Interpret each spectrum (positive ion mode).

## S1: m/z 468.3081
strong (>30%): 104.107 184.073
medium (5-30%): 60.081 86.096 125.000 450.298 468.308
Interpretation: [M+H]+ of LPC 14:0, C22H46NO7P (rule-based lipid annotation). Retention 340 s.
Peak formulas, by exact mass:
- 468.308 precursor
- 450.298 C22H45NO6P+ (loss of H2O)
- 184.073 C5H15NO4P+
- 125.000 C2H6O4P+
- 104.107 C5H14NO+
- 86.096 C5H12N+
- 60.081 C3H10N+

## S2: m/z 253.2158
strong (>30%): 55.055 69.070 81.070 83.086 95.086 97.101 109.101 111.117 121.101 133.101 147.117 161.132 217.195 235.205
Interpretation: The ion is C16H29O2+. Confidence 1.00. Retention 343 s.
Peak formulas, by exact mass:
- 235.205 C16H27O+ (loss of H2O)
- 217.195 C16H25+ (loss of 2 H2O)
- 133.101 C10H13+ (loss of C6H16O2)
- 121.101 C9H13+ (loss of C7H16O2)
- 111.117 C8H15+ (loss of C8H14O2)
- 109.101 C8H13+ (loss of C8H16O2)
- 97.101 C7H13+ (loss of C9H16O2)
- 95.086 C7H11+ (loss of C9H18O2)
- 83.086 C6H11+ (loss of C10H18O2)
- 81.070 C6H9+ (loss of C10H20O2)
- 69.070 C5H9+ (loss of C11H20O2)
- 55.055 C4H7+ (loss of C12H22O2)

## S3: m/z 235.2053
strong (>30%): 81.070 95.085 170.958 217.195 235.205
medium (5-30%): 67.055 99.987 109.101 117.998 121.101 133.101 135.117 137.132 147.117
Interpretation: The ion is C16H27O+. Confidence 0.99. Co-elutes with S2, which gives this ion as a fragment: possibly formed in the source. Retention 343 s.
Peak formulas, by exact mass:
- 235.205 precursor
- 217.195 C16H25+ (loss of H2O)
- 147.117 C11H15+ (loss of C5H12O)
- 137.132 C10H17+ (loss of C6H10O)
- 135.117 C10H15+ (loss of C6H12O)
- 133.101 C10H13+ (loss of C6H14O)
- 121.101 C9H13+ (loss of C7H14O)
- 109.101 C8H13+ (loss of C8H14O)
- 95.085 C7H11+ (loss of C9H16O)
- 81.070 C6H9+ (loss of C10H18O)
- 67.055 C5H7+ (loss of C11H20O)

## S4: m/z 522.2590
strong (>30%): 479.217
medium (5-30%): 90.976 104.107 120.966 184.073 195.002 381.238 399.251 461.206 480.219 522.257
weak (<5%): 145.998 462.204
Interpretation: The ion is C25H42NNaO7P+. Confidence 0.97. Retention 345 s.
Peak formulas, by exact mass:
- 522.257 precursor
- 479.217 C23H37NaO7P+ (loss of C2H5N)
- 461.206 C23H35NaO6P+ (loss of C2H7NO)
- 195.002 C3H9NaO6P+
- 145.998 C2H6NNaO3P+
- 104.107 C5H14NO+

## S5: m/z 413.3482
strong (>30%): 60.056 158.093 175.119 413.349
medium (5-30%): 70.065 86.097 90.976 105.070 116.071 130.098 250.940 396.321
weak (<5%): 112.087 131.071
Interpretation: [M+H]+ of C22H44N4O3. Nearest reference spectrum C16:0 N-Acyl Arginine, CCCCCCCCCCCCCCCC(=O)NC(CCCNC(=N)N)C(=O)O; the fit is partial, so an isomer is as likely. Branching and double-bond position are not determined by this spectrum. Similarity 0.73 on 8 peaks. Retention 347 s.
Peak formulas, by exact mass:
- 413.349 precursor
- 396.321 C22H42N3O3+ (loss of NH3)
- 175.119 C6H15N4O2+
- 158.093 C6H12N3O2+
- 130.098 C5H12N3O+
- 116.071 C5H10NO2+
- 112.087 C5H10N3+
- 70.065 C4H8N+

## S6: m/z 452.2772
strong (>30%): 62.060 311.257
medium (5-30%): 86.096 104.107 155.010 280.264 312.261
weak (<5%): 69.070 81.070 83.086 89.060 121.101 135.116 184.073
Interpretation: LPE 16:1, C21H42NO7P, [M+H]+; lysophosphatidylethanolamine by its class-specific fragments. Retention 349 s.
Peak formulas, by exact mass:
- 311.257 C19H35O3+ (loss of C2H8NO4P)
- 280.264 C18H34NO+ (loss of C3H9O6P)
- 155.010 C3H8O5P+
- 135.116 C10H15+
- 121.101 C9H13+
- 89.060 C4H9O2+
- 83.086 C6H11+
- 81.070 C6H9+
- 69.070 C5H9+
- 62.060 C2H8NO+

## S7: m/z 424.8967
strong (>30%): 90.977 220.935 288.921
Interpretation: Unassigned. Retention 349 s.

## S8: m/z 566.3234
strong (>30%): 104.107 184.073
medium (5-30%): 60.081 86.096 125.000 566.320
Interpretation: Best ion formula, uncertain: C30H49NO7P+. Confidence 0.51. Retention 351 s.
Peak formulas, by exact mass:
- 566.320 precursor
- 184.073 C5H15NO4P+
- 125.000 C2H6O4P+
- 104.107 C5H14NO+
- 86.096 C5H12N+
- 60.081 C3H10N+

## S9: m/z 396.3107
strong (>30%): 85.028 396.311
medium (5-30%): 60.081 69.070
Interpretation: The ion is C23H42NO4+. Confidence 1.00. Retention 354 s.
Peak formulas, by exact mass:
- 396.311 precursor
- 85.028 C4H5O2+
- 69.070 C5H9+
- 60.081 C3H10N+

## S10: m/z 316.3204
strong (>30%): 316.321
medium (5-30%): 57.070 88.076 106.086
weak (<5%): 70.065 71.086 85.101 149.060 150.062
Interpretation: The ion is C19H42NO2+. Confidence 1.00. Retention 356 s.
Peak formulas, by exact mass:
- 316.321 precursor
- 85.101 C6H13+
- 71.086 C5H11+
- 57.070 C4H9+

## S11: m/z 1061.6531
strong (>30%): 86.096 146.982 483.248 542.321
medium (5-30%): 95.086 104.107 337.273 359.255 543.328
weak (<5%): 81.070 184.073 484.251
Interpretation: The ion is C52H100N2NaO14P2+. Confidence 0.90. Retention 359 s.
Peak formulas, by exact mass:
- 146.982 C2H5NaO4P+
- 104.107 C5H14NO+
- 95.086 C7H11+
- 86.096 C5H12N+
- 81.070 C6H9+

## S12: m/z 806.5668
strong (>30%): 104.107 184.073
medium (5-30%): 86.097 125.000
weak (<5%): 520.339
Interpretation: Lipid PC 38:6 (C46H80NO8P, [M+H]+); chains and positions are not fixed. Confidence 0.95. Retention 362 s.
Peak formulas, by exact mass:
- 520.339 C26H51NO7P+
- 184.073 C5H15NO4P+
- 125.000 C2H6O4P+
- 104.107 C5H14NO+
- 86.097 C5H12N+

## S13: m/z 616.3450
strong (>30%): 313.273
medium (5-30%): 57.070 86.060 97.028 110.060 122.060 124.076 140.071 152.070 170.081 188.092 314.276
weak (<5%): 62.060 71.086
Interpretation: C27H55NO12P+; most likely C27H54NO12P as [M+H]+. No structure assigned. Likely class: Glycerophospholipids. Confidence 0.98. Retention 362 s.
Peak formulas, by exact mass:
- 313.273 C19H37O3+
- 188.092 C8H14NO4+
- 170.081 C8H12NO3+
- 152.070 C8H10NO2+
- 140.071 C7H10NO2+
- 124.076 C7H10NO+
- 122.060 C7H8NO+
- 110.060 C6H8NO+
- 97.028 C5H5O2+
- 86.060 C4H8NO+
- 71.086 C5H11+
- 62.060 C2H8NO+
- 57.070 C4H9+

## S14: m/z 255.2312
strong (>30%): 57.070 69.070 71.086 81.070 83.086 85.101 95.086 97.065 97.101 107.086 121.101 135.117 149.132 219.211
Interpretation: The ion is C16H31O2+. Likely class: Fatty Acyls. Confidence 1.00. Retention 365 s.
Peak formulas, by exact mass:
- 219.211 C16H27+ (loss of 2 H2O)
- 135.117 C10H15+ (loss of C6H16O2)
- 121.101 C9H13+ (loss of C7H18O2)
- 107.086 C8H11+ (loss of C8H20O2)
- 97.101 C7H13+ (loss of C9H18O2)
- 97.065 C6H9O+ (loss of C10H22O)
- 95.086 C7H11+ (loss of C9H20O2)
- 85.101 C6H13+ (loss of C10H18O2)
- 83.086 C6H11+ (loss of C10H20O2)
- 81.070 C6H9+ (loss of C10H22O2)
- 71.086 C5H11+ (loss of C11H20O2)
- 69.070 C5H9+ (loss of C11H22O2)
- 57.070 C4H9+ (loss of C12H22O2)

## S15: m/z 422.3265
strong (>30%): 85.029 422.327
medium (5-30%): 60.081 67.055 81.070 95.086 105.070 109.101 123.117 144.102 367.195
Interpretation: The ion is C25H44NO4+. Confidence 1.00. Retention 368 s.
Peak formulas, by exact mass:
- 422.327 precursor
- 144.102 C7H14NO2+
- 123.117 C9H15+
- 109.101 C8H13+
- 105.070 C8H9+
- 95.086 C7H11+
- 85.029 C4H5O2+
- 81.070 C6H9+
- 67.055 C5H7+
- 60.081 C3H10N+

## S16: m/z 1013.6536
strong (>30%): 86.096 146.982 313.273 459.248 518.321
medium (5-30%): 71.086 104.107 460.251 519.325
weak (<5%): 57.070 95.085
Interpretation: The ion is C48H100N2NaO14P2+. Confidence 0.96. Retention 370 s.
Peak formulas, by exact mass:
- 518.321 C24H50NNaO7P+
- 313.273 C19H37O3+
- 146.982 C2H5NaO4P+
- 104.107 C5H14NO+
- 95.085 C7H11+
- 86.096 C5H12N+
- 71.086 C5H11+
- 57.070 C4H9+

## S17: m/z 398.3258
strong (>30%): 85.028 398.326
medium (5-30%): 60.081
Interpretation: The ion is C23H44NO4+. Confidence 1.00. Retention 375 s.
Peak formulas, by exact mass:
- 398.326 precursor
- 85.028 C4H5O2+
- 60.081 C3H10N+

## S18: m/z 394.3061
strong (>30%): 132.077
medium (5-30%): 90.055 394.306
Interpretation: C22H40N3O3+; most likely C22H39N3O3 as [M+H]+. No structure assigned. Confidence 0.96. Retention 378 s.
Peak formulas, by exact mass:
- 394.306 precursor
- 132.077 C4H10N3O2+
- 90.055 C3H8NO2+

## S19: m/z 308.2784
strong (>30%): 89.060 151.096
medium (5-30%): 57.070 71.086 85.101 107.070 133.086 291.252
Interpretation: C16H38NO4+; most likely C16H34O4 as [M+NH4]+. No structure assigned. Likely class: Organooxygen compounds. Confidence 0.97. Retention 380 s.
Structure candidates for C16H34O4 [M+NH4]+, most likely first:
- 49% 2-[2-(2-decoxyethoxy)ethoxy]ethanol, CCCCCCCCCCOCCOCCOCCO
- 14% 2-[2-[2-(8-methylnonoxy)ethoxy]ethoxy]ethanol, CC(C)CCCCCCCOCCOCCOCCO
- 6% 2-[2-[2-(3-methylnonoxy)ethoxy]ethoxy]ethanol, CCCCCCC(C)CCOCCOCCOCCO
- 4% 2-[2-[2-(7-methylnonoxy)ethoxy]ethoxy]ethanol, CCC(C)CCCCCCOCCOCCOCCO
- 27% not listed
Peak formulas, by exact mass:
- 291.252 C16H35O4+ (loss of NH3)
- 151.096 C6H15O4+ (loss of C10H23N)
- 107.070 C4H11O3+
- 85.101 C6H13+
- 71.086 C5H11+
- 57.070 C4H9+

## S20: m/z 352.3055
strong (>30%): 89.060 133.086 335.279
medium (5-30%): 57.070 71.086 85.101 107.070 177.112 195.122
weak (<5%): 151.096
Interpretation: C18H42NO5+; most likely C18H38O5 as [M+NH4]+. No structure assigned. Confidence 0.97. Retention 380 s.
Structure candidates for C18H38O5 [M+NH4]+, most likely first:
- 37% 2-[2-[2-(2-decoxyethoxy)ethoxy]ethoxy]ethanol, CCCCCCCCCCOCCOCCOCCOCCO
- 5% 2-[2-[2-[2-(8-methylnonoxy)ethoxy]ethoxy]ethoxy]ethanol, CC(C)CCCCCCCOCCOCCOCCOCCO
- 58% not listed
Peak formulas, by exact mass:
- 335.279 C18H39O5+ (loss of NH3)
- 195.122 C8H19O5+ (loss of C10H23N)
- 151.096 C6H15O4+
- 107.070 C4H11O3+
- 85.101 C6H13+
- 71.086 C5H11+
- 57.070 C4H9+

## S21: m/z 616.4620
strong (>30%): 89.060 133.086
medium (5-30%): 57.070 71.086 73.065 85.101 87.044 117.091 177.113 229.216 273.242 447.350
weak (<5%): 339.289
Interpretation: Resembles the [M+NH4]+ spectrum of Polidocanol (CCCCCCCCCCCCOCCOCCOCCOCCOCCOCCOCCOCCOCCO, m/z 600.4681); the precursor differs by +O. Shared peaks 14, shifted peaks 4. So [M+NH4]+ of C30H62O11. Suggests an extra oxygen (hydroxylated or oxidized form). The scaffold is a hypothesis. Retention 380 s.
Peak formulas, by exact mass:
- 273.242 C16H33O3+
- 229.216 C14H29O2+
- 177.113 C8H17O4+
- 133.086 C6H13O3+
- 117.091 C6H13O2+
- 89.060 C4H9O2+
- 87.044 C4H7O2+
- 85.101 C6H13+
- 73.065 C4H9O+
- 71.086 C5H11+
- 57.070 C4H9+

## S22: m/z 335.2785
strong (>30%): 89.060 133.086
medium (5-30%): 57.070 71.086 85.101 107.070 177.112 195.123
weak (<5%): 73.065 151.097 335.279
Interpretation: The ion is C18H39O5+. Confidence 1.00. Retention 381 s.
Peak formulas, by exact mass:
- 335.279 precursor
- 195.123 C8H19O5+ (loss of C10H20)
- 151.097 C6H15O4+ (loss of C12H24O)
- 107.070 C4H11O3+
- 85.101 C6H13+
- 73.065 C4H9O+
- 71.086 C5H11+
- 57.070 C4H9+

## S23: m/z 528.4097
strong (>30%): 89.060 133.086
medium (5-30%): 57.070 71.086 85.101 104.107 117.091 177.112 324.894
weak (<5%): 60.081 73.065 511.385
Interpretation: The ion is C26H58NO9+. Likely class: Organooxygen compounds. Confidence 1.00. Retention 383 s.
Peak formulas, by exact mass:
- 511.385 C26H55O9+ (loss of NH3)
- 177.112 C8H17O4+
- 133.086 C6H13O3+
- 117.091 C6H13O2+
- 89.060 C4H9O2+
- 85.101 C6H13+
- 73.065 C4H9O+
- 71.086 C5H11+
- 57.070 C4H9+

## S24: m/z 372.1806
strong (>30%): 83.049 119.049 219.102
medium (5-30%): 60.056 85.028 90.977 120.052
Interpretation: The ion is C21H26NO5+. Confidence 1.00. Retention 385 s.
Peak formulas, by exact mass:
- 219.102 C13H15O3+ (loss of C8H11NO2)
- 119.049 C8H7O+
- 85.028 C4H5O2+
- 83.049 C5H7O+

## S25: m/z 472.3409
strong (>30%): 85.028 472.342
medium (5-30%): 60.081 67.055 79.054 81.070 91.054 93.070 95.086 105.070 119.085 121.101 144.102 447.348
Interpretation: The ion is C29H46NO4+. Confidence 1.00. Retention 387 s.
Peak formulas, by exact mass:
- 472.342 precursor
- 144.102 C7H14NO2+
- 121.101 C9H13+
- 119.085 C9H11+
- 105.070 C8H9+
- 95.086 C7H11+
- 93.070 C7H9+
- 91.054 C7H7+
- 85.028 C4H5O2+
- 81.070 C6H9+
- 79.054 C6H7+
- 67.055 C5H7+
- 60.081 C3H10N+

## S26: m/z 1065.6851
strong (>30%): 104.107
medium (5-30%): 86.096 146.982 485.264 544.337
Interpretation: The ion is C52H104N2NaO14P2+. Confidence 0.99. Retention 388 s.
Peak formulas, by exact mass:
- 146.982 C2H5NaO4P+
- 104.107 C5H14NO+
- 86.096 C5H12N+

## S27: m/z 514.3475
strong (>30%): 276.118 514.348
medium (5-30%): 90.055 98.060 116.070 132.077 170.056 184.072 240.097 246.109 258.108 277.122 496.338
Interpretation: C26H48N3O7+; most likely C26H47N3O7 as [M+H]+. No structure assigned. Confidence 0.93. Retention 389 s.
Peak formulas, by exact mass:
- 514.348 precursor
- 496.338 C26H46N3O6+ (loss of H2O)
- 276.118 C10H18N3O6+
- 258.108 C10H16N3O5+
- 246.109 C9H16N3O5+
- 184.072 C7H10N3O3+
- 170.056 C6H8N3O3+
- 132.077 C4H10N3O2+
- 116.070 C5H10NO2+
- 98.060 C5H8NO+
- 90.055 C3H8NO2+

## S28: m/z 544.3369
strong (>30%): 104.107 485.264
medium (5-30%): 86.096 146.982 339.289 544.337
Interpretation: LPC 18:1, C26H52NO7P, [M+Na]+ (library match). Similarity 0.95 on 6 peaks. Possibly an in-source product of S26. Retention 391 s.
Peak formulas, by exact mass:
- 544.337 precursor
- 485.264 C23H43NaO7P+ (loss of C3H9N)
- 339.289 C21H39O3+
- 146.982 C2H5NaO4P+
- 104.107 C5H14NO+
- 86.096 C5H12N+

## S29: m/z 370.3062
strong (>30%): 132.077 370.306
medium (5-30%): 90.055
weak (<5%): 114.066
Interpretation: C20H40N3O3+; most likely C20H39N3O3 as [M+H]+. No structure assigned. Confidence 0.98. Retention 392 s.
Peak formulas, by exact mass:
- 370.306 precursor
- 132.077 C4H10N3O2+
- 114.066 C4H8N3O+
- 90.055 C3H8NO2+

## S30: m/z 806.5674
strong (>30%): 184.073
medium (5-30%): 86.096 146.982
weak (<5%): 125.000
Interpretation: Lipid PC 38:6 (C46H80NO8P, [M+H]+); chains and positions are not fixed. Confidence 0.97. Retention 393 s.
Peak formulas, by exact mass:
- 184.073 C5H15NO4P+
- 125.000 C2H6O4P+
- 86.096 C5H12N+

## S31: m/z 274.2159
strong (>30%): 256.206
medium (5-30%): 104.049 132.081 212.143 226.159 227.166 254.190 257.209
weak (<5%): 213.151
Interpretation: Best ion formula, uncertain: C18H28NO+. Confidence 0.66. Retention 393 s.
Peak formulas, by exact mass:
- 256.206 C18H26N+ (loss of H2O)
- 226.159 C16H20N+ (loss of C2H8O)
- 212.143 C15H18N+ (loss of C3H10O)
- 132.081 C9H10N+ (loss of C9H18O)
- 104.049 C7H6N+ (loss of C11H22O)

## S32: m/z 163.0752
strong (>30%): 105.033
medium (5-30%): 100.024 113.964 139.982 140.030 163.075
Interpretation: The ion is C10H11O2+. Confidence 0.94. Retention 393 s.
Structure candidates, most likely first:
- 5% 3-hydroxypropyl benzoate, O=C(OCCCO)c1ccccc1 as [M+H-H2O]+
- 5% Benzoylacetone, CC(=O)CC(=O)c1ccccc1 as [M+H]+
- 4% Allyl benzoate, C=CCOC(=O)c1ccccc1 as [M+H]+
- 86% not listed
Peak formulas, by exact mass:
- 163.075 precursor
- 105.033 C7H5O+ (loss of C3H6O)

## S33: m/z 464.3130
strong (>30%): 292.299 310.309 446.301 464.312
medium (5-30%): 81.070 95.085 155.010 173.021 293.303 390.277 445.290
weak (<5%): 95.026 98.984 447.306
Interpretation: C23H47NO6P+; most likely C23H46NO6P as [M+H]+. No structure assigned. Confidence 0.96. Retention 394 s.
Structure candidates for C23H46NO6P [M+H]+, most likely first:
- 13% CCCCCC=CCC=CCCCCCCCCNCCOP(=O)(O)OCC(O)CO (in silico)
- 87% not listed
Peak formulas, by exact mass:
- 464.312 precursor
- 390.277 C20H41NO4P+ (loss of C3H6O2)
- 310.309 C20H40NO+ (loss of C3H7O5P)
- 292.299 C20H38N+ (loss of C3H9O6P)
- 173.021 C3H10O6P+
- 155.010 C3H8O5P+
- 98.984 H4O4P+
- 95.085 C7H11+
- 81.070 C6H9+
